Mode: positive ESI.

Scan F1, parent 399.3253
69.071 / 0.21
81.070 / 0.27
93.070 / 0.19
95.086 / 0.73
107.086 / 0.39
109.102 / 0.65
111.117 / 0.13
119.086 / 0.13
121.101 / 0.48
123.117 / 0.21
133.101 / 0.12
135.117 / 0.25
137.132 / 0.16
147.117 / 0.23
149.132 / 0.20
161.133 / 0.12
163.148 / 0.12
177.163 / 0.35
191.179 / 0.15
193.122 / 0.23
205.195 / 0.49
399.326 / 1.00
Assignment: Composition C27H43O2+; not identified further. Confidence 0.98. Retention 6.3 min.
Annotated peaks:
399.326 C27H43O2+ (precursor)
205.195 C15H25+
193.122 C12H17O2+
191.179 C14H23+
177.163 C13H21+
163.148 C12H19+
161.133 C12H17+
149.132 C11H17+
147.117 C11H15+
137.132 C10H17+
135.117 C10H15+
133.101 C10H13+
123.117 C9H15+
121.101 C9H13+
119.086 C9H11+
111.117 C8H15+
109.102 C8H13+
107.086 C8H11+
95.086 C7H11+
93.070 C7H9+
81.070 C6H9+
69.071 C5H9+

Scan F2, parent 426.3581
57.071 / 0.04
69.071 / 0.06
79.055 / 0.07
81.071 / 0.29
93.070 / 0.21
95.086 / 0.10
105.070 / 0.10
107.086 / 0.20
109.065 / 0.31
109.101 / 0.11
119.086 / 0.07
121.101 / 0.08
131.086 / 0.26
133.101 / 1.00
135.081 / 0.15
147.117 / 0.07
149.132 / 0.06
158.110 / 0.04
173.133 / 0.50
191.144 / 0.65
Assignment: Tentative composition C25H48NO4+. Confidence 0.77. Retention 6.2 min.
Annotated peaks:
191.144 C13H19O+
173.133 C13H17+
149.132 C11H17+
147.117 C11H15+
135.081 C9H11O+
133.101 C10H13+
131.086 C10H11+
121.101 C9H13+
119.086 C9H11+
109.101 C8H13+
109.065 C7H9O+
107.086 C8H11+
105.070 C8H9+
95.086 C7H11+
93.070 C7H9+
81.071 C6H9+
79.055 C6H7+
69.071 C5H9+
57.071 C4H9+

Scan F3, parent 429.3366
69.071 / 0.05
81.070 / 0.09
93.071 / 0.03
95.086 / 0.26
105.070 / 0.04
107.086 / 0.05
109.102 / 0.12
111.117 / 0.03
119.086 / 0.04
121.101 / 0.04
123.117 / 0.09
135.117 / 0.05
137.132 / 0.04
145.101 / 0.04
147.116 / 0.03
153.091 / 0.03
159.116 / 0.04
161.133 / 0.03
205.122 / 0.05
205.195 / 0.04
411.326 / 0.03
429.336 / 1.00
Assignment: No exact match. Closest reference: Alpha-Boswellic acid, CC1(C)CCC2(C)CCC3(C)C(=CCC4C5(C)CCC(O)C(C)(C(=O)O)C5CCC43C)C2C1 ([M+H]+ 457.3676), shifted by -28.0313 (-C2H4). Likely C28H44O3, observed as [M+H]+. Treat the relationship as a lead only. Retention 6.3 min.
Annotated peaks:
429.336 C28H45O3+ (precursor)
411.326 C28H43O2+ (loss of H2O)
205.195 C15H25+
161.133 C12H17+
145.101 C11H13+
137.132 C10H17+
135.117 C10H15+
123.117 C9H15+
121.101 C9H13+
119.086 C9H11+
111.117 C8H15+
109.102 C8H13+
107.086 C8H11+
105.070 C8H9+
95.086 C7H11+
93.071 C7H9+
81.070 C6H9+
69.071 C5H9+

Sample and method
Source: Astrotrichilia valiandra
Mass spectrometer: Q Exactive
This injection: material: leaves; extract: ethyl acetate (100%); method: Q Exactive, reverse phase C18, ESI positive
Study: sdiv ecometabolomics toydataset
Tags: ecometabolomics
